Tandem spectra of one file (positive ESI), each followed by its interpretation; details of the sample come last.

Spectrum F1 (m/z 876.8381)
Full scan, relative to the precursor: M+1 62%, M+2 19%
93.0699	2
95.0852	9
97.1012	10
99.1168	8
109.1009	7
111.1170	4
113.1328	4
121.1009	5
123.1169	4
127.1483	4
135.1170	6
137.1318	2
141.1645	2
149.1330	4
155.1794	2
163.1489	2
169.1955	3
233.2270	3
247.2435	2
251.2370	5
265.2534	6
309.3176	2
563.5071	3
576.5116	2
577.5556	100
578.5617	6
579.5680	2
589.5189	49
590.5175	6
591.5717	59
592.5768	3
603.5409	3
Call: Tentative composition C56H110NO5+. Elutes at 21.6 min. Energy setting: 30.

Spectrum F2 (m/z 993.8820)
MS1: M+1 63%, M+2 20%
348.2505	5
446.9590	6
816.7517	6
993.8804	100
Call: Tentative composition C63H118NaO6+. Elutes at 21.9 min. Energy setting: 30.

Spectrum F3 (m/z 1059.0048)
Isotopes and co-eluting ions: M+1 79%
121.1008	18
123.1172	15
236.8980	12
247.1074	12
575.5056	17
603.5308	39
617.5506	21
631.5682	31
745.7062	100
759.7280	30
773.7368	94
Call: Peaks explained: 773.7368 C51H97O4+, 745.7062 C49H93O4+. Tentative composition C68H132NO6+. Elutes at 22.3 min. Energy setting: 30.

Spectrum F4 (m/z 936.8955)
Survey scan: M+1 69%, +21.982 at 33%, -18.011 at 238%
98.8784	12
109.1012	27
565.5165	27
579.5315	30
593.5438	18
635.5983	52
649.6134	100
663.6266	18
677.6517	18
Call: triacylglycerol; TG 56:0; C59H114O6; [M+NH4]+. Elutes at 21.9 min. Energy setting: 30.

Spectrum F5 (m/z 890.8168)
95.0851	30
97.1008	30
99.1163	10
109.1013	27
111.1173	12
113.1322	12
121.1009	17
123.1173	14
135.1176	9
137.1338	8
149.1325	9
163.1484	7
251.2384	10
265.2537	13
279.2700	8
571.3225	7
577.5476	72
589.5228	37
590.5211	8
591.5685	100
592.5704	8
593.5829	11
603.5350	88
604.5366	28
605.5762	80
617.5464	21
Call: C56H108NO6+; most likely C56H104O6 as [M+NH4]+. No structure assigned. Likely class: Glycerolipids. Confidence 0.98. Elutes at 21.7 min. Energy setting: 30.

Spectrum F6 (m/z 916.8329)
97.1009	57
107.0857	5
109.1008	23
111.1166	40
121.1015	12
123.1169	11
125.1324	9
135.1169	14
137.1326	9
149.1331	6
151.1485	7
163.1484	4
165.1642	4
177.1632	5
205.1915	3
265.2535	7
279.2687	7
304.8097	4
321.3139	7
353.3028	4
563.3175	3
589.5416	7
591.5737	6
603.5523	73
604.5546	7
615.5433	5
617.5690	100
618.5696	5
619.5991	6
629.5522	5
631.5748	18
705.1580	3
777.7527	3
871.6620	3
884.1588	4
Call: Fragment formulas: 617.5690 C37H77O6+, 135.1169 C10H15+, 121.1015 C9H13+, 111.1166 C8H15+, 109.1008 C8H13+, 97.1009 C7H13+. Tentative composition C58H110NO6+. Elutes at 21.7 min. Energy setting: 30.

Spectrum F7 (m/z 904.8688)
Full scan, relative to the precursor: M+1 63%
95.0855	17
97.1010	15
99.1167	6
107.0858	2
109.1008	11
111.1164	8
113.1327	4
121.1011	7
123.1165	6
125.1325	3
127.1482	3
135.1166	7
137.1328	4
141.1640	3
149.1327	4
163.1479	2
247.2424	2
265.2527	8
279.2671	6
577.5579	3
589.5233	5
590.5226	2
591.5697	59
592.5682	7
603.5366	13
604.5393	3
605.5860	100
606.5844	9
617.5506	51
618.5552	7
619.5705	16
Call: Fragments: 605.5860 C40H77O3+, 591.5697 C39H75O3+, 97.1010 C7H13+, 95.0855 C7H11+. Tentative composition C58H114NO5+. Elutes at 21.8 min. Energy setting: 30.

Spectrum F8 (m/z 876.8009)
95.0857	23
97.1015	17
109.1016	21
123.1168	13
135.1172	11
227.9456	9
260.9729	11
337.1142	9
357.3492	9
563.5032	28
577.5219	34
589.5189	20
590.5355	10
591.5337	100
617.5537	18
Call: Fragments: 591.5337 C38H71O4+, 563.5032 C36H67O4+, 95.0857 C7H11+. C55H106NO6+; most likely C55H102O6 as [M+NH4]+. No structure assigned. Likely class: Glycerolipids. Confidence 0.96. Elutes at 21.7 min. Energy setting: 30.

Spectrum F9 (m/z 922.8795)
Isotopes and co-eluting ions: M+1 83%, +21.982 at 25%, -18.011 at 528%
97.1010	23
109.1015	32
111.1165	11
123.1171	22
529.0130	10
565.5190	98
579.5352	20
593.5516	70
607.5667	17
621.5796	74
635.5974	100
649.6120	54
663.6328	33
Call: Lipid: TG 55:0 (C58H112O6, [M+NH4]+). Elutes at 21.8 min. Energy setting: 30.

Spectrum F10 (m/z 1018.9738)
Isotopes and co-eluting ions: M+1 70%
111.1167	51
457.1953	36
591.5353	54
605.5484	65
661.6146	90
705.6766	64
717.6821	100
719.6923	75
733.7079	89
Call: triacylglycerol; TG 62:1; C65H124O6; [M+NH4]+. Elutes at 22.2 min. Energy setting: 30.

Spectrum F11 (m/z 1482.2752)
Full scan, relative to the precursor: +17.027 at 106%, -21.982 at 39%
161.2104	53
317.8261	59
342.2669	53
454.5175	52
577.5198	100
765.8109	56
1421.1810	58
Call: Not annotated. Elutes at 21.9 min. Energy setting: 30.

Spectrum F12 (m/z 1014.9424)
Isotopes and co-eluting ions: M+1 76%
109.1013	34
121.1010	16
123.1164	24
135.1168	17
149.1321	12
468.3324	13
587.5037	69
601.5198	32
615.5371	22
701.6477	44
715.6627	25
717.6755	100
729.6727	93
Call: Peaks explained: 729.6727 C48H89O4+, 717.6755 C47H89O4+. Lipid: TG 62:3 (C65H120O6, [M+NH4]+). Elutes at 21.8 min. Energy setting: 30.

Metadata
Organism or sample type: Caenorhabditis elegans
MS platform: Thermo Orbitrap ID-X Tribrid
Material: whole worms (day 1 adults)
Time: day 1 adult
Method: positive mode lipidomics, C18
Medium: NGM plates with OP50, 51 mM NaCl
Genotype: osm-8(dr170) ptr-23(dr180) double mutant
This injection: sample source: C.Elegans tissue
Dataset: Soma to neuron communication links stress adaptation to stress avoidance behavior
